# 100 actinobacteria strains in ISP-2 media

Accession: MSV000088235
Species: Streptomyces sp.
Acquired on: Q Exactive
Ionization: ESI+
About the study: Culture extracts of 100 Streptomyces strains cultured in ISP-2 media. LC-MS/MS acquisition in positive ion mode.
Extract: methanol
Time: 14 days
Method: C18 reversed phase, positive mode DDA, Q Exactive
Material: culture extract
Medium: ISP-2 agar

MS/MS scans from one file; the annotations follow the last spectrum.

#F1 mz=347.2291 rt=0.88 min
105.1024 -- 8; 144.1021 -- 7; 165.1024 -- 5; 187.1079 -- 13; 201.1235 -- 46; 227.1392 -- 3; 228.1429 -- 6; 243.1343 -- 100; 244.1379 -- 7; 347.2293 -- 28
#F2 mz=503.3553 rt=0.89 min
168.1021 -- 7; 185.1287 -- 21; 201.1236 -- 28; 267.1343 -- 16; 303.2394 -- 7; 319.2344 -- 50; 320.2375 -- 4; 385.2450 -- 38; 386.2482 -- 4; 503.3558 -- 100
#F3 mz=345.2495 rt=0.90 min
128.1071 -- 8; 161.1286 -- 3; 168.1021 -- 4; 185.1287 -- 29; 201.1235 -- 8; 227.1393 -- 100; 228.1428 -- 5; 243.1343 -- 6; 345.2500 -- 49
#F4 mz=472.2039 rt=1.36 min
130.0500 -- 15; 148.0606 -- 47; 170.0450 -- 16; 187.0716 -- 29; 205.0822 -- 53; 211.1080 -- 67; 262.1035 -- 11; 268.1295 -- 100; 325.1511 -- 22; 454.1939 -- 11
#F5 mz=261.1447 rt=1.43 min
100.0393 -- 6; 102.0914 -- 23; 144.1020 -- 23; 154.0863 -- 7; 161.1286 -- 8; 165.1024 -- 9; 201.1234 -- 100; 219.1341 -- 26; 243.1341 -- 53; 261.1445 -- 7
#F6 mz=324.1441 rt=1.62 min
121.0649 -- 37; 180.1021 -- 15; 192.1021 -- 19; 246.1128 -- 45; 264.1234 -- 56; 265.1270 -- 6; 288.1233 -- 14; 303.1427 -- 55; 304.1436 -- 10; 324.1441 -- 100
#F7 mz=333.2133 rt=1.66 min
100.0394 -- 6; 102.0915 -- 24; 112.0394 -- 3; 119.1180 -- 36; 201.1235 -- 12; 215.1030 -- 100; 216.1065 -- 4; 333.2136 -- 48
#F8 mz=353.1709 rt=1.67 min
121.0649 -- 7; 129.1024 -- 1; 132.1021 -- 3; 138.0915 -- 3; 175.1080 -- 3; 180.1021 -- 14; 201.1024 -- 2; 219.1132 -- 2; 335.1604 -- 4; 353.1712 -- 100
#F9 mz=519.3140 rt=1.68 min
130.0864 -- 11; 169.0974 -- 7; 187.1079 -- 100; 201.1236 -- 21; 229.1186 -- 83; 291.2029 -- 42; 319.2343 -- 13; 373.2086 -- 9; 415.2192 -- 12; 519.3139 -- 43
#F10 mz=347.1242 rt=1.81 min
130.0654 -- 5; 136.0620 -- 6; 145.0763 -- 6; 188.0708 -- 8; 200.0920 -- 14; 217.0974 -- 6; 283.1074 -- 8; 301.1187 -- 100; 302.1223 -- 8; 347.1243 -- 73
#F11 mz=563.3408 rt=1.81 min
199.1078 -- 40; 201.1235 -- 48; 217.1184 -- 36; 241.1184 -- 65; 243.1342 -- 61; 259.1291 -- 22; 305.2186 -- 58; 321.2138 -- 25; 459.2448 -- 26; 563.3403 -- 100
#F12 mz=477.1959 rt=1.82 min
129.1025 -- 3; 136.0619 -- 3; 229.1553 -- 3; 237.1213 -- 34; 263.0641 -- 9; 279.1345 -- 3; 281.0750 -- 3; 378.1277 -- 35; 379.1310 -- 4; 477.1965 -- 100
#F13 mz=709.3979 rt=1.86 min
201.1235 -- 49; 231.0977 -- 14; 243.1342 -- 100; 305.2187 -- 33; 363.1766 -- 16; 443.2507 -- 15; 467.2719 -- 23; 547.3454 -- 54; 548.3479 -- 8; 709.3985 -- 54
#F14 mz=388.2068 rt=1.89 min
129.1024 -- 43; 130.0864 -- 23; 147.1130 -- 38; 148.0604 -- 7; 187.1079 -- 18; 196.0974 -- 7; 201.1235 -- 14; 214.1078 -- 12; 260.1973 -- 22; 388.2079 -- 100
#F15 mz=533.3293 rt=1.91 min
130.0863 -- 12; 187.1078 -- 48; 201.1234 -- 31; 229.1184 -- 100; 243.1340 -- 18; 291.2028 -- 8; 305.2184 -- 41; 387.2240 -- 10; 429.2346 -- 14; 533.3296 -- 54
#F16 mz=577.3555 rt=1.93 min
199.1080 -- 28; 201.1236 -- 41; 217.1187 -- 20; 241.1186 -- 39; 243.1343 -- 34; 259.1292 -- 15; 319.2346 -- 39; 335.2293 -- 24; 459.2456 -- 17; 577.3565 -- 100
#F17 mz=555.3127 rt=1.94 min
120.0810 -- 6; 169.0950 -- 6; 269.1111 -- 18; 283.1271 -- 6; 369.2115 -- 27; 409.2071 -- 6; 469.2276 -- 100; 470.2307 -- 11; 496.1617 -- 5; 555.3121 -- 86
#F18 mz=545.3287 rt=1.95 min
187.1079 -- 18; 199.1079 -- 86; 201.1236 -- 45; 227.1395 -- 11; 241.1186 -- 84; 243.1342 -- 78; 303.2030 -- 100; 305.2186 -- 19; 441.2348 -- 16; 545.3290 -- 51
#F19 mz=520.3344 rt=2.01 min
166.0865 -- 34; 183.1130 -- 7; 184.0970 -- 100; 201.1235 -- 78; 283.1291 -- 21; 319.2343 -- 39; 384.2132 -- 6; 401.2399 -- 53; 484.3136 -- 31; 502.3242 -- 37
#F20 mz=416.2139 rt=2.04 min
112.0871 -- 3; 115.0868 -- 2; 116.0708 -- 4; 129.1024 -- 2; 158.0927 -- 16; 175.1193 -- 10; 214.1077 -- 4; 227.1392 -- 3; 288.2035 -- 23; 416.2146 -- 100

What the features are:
F1 (347.2291): Likely formula C15H30N4O5 ([M+H]+, ion C15H31N4O5+).
Possible structures for C15H30N4O5 [M+H]+ (probability): CC(=O)N(O)CCCCCNC(=O)CCC(=O)N(O)CCCCN (in silico) 18% | not listed 82%
Annotated peaks: 347.2293 C15H31N4O5+ precursor | 243.1343 C11H19N2O4+ (C4H12N2O lost) | 187.1079 C8H15N2O3+ (C7H16N2O2 lost) | 165.1024 C9H13N2O+ (C6H18N2O4 lost) | 144.1021 C7H14NO2+ | 105.1024 C4H13N2O+
F2 (503.3553): Likely formula C23H46N6O6 ([M+H]+, ion C23H47N6O6+). Likely class: Fatty Acyls.
Possible structures for C23H46N6O6 [M+H]+ (probability): NCCCCCN(O)C(=O)CCC(=O)NCCCCCNC(=O)CCC(=O)N(O)CCCCCN 13% | NCCCCCNC(=O)CCC(=O)N(O)CCCCCNC(=O)CCC(=O)N(O)CCCCCN (in silico) 10% | not listed 77%
Annotated peaks: 503.3558 C23H47N6O6+ precursor | 385.2450 C18H33N4O5+ (C5H14N2O lost) | 319.2344 C14H31N4O4+ (C9H16N2O2 lost) | 303.2394 C14H31N4O3+ | 185.1287 C9H17N2O2+ | 168.1021 C9H14NO2+
F3 (345.2495): Likely formula C16H32N4O4 ([M+H]+, ion C16H33N4O4+).
Possible structures for C16H32N4O4 [M+H]+ (probability): CC(=O)NCCCCCNC(=O)CCC(=O)N(O)CCCCCN (in silico) 19% | not listed 81%
Annotated peaks: 345.2500 C16H33N4O4+ precursor | 243.1343 C11H19N2O4+ (C5H14N2 lost) | 227.1393 C11H19N2O3+ (C5H14N2O lost) | 185.1287 C9H17N2O2+ (C7H16N2O2 lost) | 168.1021 C9H14NO2+ (C7H19N3O2 lost) | 128.1071 C7H14NO+
F4 (472.2039): Likely formula C19H29N5O9 ([M+H]+, ion C19H30N5O9+). Likely class: Polypeptides.
Annotated peaks: 454.1939 C19H28N5O8+ (H2O lost) | 268.1295 C12H18N3O4+ | 262.1035 C9H16N3O6+ | 211.1080 C10H15N2O3+ | 205.0822 C7H13N2O5+ | 187.0716 C7H11N2O4+ | 170.0450 C7H8NO4+ | 148.0606 C5H10NO4+ | 130.0500 C5H8NO3+
F5 (261.1447): Likely formula C11H20N2O5 ([M+H]+, ion C11H21N2O5+).
Possible structures for C11H20N2O5 [M+H]+ (probability): CC(=O)N(O)CCCCCNC(=O)CCC(=O)O (in silico) 20% | not listed 80%
Annotated peaks: 261.1445 C11H21N2O5+ precursor | 243.1341 C11H19N2O4+ (H2O lost) | 219.1341 C9H19N2O4+ (C2H2O lost) | 165.1024 C9H13N2O+ (C2H8O4 lost) | 161.1286 C7H17N2O2+ (C4H4O3 lost) | 154.0863 C8H12NO2+ (C3H9NO3 lost) | 144.1020 C7H14NO2+ (C4H7NO3 lost) | 102.0914 C5H12NO+ (C6H9NO4 lost) | 100.0393 C4H6NO2+ (C7H15NO3 lost)
F6 (324.1441): The ion is C16H22NO6+.
Annotated peaks: 324.1441 C16H22NO6+ precursor | 288.1233 C16H18NO4+ (2 H2O lost) | 264.1234 C14H18NO4+ (C2H4O2 lost) | 246.1128 C14H16NO3+ (C2H6O3 lost) | 192.1021 C11H14NO2+ (C5H8O4 lost) | 180.1021 C10H14NO2+ (C6H8O4 lost) | 121.0649 C8H9O+
F7 (333.2133): Likely formula C14H28N4O5 ([M+H]+, ion C14H29N4O5+).
Possible structures for C14H28N4O5 [M+H]+ (probability): NCCCCCN(O)C(=O)CCC(=O)NCCCCC[N+](=O)[O-] (in silico) 18% | not listed 82%
Annotated peaks: 333.2136 C14H29N4O5+ precursor | 215.1030 C9H15N2O4+ (C5H14N2O lost) | 119.1180 C5H15N2O+ | 102.0915 C5H12NO+ | 100.0394 C4H6NO2+
F8 (353.1709): Best ion formula, uncertain: C17H25N2O6+.
Annotated peaks: 353.1712 C17H25N2O6+ precursor | 335.1604 C17H23N2O5+ (H2O lost) | 219.1132 C12H15N2O2+ (C5H10O4 lost) | 201.1024 C12H13N2O+ (C5H12O5 lost) | 180.1021 C10H14NO2+ (C7H11NO4 lost) | 175.1080 C7H15N2O3+ (C10H10O3 lost) | 138.0915 C8H12NO+ | 132.1021 C6H14NO2+ | 129.1024 C6H13N2O+ | 121.0649 C8H9O+
F9 (519.3140): Likely formula C22H42N6O8 ([M+H]+, ion C22H43N6O8+). Likely class: Fatty Acyls.
Annotated peaks: 519.3139 C22H43N6O8+ precursor | 415.2192 C18H31N4O7+ (C4H12N2O lost) | 373.2086 C16H29N4O6+ (C6H14N2O2 lost) | 319.2343 C14H31N4O4+ | 291.2029 C12H27N4O4+ | 187.1079 C8H15N2O3+ | 169.0974 C8H13N2O2+ | 130.0864 C6H12NO2+
F10 (347.1242): Likely formula C17H18N2O6 ([M+H]+, ion C17H19N2O6+).
Annotated peaks: 347.1243 C17H19N2O6+ precursor | 301.1187 C16H17N2O4+ (CH2O2 lost) | 283.1074 C16H15N2O3+ (CH2O2 + H2O lost) | 217.0974 C12H13N2O2+ (C5H6O4 lost) | 200.0920 C9H14NO4+ (C8H5NO2 lost) | 188.0708 C11H10NO2+ (C6H9NO4 lost) | 145.0763 C9H9N2+ | 130.0654 C9H8N+
F11 (563.3408): Likely formula C24H46N6O9 ([M+H]+, ion C24H47N6O9+).
Annotated peaks: 563.3403 C24H47N6O9+ precursor | 459.2448 C20H35N4O8+ (C4H12N2O lost) | 321.2138 C13H29N4O5+ | 305.2186 C13H29N4O4+ | 199.1078 C9H15N2O3+
F12 (477.1959): Likely formula C20H30N4O8 ([M+Na]+, ion C20H30N4NaO8+).
Possible structures for C20H30N4O8 [M+Na]+ (probability): CC(C)C(NC(=O)C1CCCN1C(=O)C(CCC(=O)O)NC(=O)C1CCC(=O)N1)C(=O)O (in silico) 17% | not listed 83%
Annotated peaks: 477.1965 C20H30N4NaO8+ precursor | 281.0750 C10H14N2NaO6+ (C10H16N2O2 lost) | 263.0641 C10H12N2NaO5+ | 237.1213 C10H18N2NaO3+ | 129.1025 C6H13N2O+
F13 (709.3979): C40H50FN8O3+ fits the precursor and fragments; [M+H]+ of C40H49FN8O3. Structure not assigned.
Annotated peaks: 709.3985 C40H50FN8O3+ precursor | 363.1766 C24H24FO2+ | 305.2187 C14H25N8+ | 243.1342 C12H15N6+ | 231.0977 C10H11N6O+
F14 (388.2068): Likely formula C17H29N3O7 ([M+H]+, ion C17H30N3O7+).
Annotated peaks: 388.2079 C17H30N3O7+ precursor | 260.1973 C12H26N3O3+ (C5H4O4 lost) | 214.1078 C10H16NO4+ (C7H14N2O3 lost) | 196.0974 C10H14NO3+ (C7H16N2O4 lost) | 187.1079 C8H15N2O3+ | 148.0604 C5H10NO4+ | 147.1130 C6H15N2O2+ | 130.0864 C6H12NO2+ | 129.1024 C6H13N2O+
F15 (533.3293): Likely formula C23H44N6O8 ([M+H]+, ion C23H45N6O8+). Likely class: Fatty Acyls.
Annotated peaks: 533.3296 C23H45N6O8+ precursor | 429.2346 C19H33N4O7+ (C4H12N2O lost) | 387.2240 C17H31N4O6+ (C6H14N2O2 lost) | 305.2184 C13H29N4O4+ | 291.2028 C12H27N4O4+ | 187.1078 C8H15N2O3+ | 130.0863 C6H12NO2+
F16 (577.3555): Likely formula C25H48N6O9 ([M+H]+, ion C25H49N6O9+).
Annotated peaks: 577.3565 C25H49N6O9+ precursor | 459.2456 C20H35N4O8+ (C5H14N2O lost) | 335.2293 C14H31N4O5+ | 319.2346 C14H31N4O4+ | 199.1080 C9H15N2O3+
F17 (555.3127): Likely formula C23H44N6O8 ([M+Na]+, ion C23H44N6NaO8+).
Annotated peaks: 555.3121 C23H44N6NaO8+ precursor | 469.2276 C19H34N4NaO8+ (C4H10N2 lost) | 169.0950 C6H14N2NaO2+ | 120.0810 C8H10N+
F18 (545.3287): Likely formula C24H44N6O8 ([M+H]+, ion C24H45N6O8+). Likely class: Fatty Acyls.
Annotated peaks: 545.3290 C24H45N6O8+ precursor | 441.2348 C20H33N4O7+ (C4H12N2O lost) | 305.2186 C13H29N4O4+ | 303.2030 C13H27N4O4+ | 227.1395 C11H19N2O3+ | 199.1079 C9H15N2O3+ | 187.1079 C8H15N2O3+
F19 (520.3344): Likely formula C23H45N5O8 ([M+H]+, ion C23H46N5O8+). Likely class: Fatty Acyls.
Annotated peaks: 502.3242 C23H44N5O7+ (H2O lost) | 484.3136 C23H42N5O6+ (2 H2O lost) | 401.2399 C18H33N4O6+ (C5H13NO2 lost) | 319.2343 C14H31N4O4+ | 283.1291 C13H19N2O5+ | 184.0970 C9H14NO3+ | 183.1130 C9H15N2O2+ | 166.0865 C9H12NO2+
F20 (416.2139): Likely formula C17H29N5O7 ([M+H]+, ion C17H30N5O7+).
Annotated peaks: 416.2146 C17H30N5O7+ precursor | 288.2035 C12H26N5O3+ (C5H4O4 lost) | 227.1392 C11H19N2O3+ (C6H11N3O4 lost) | 175.1193 C6H15N4O2+ | 158.0927 C6H12N3O2+ | 129.1024 C6H13N2O+ | 116.0708 C5H10NO2+ | 115.0868 C5H11N2O+ | 112.0871 C5H10N3+
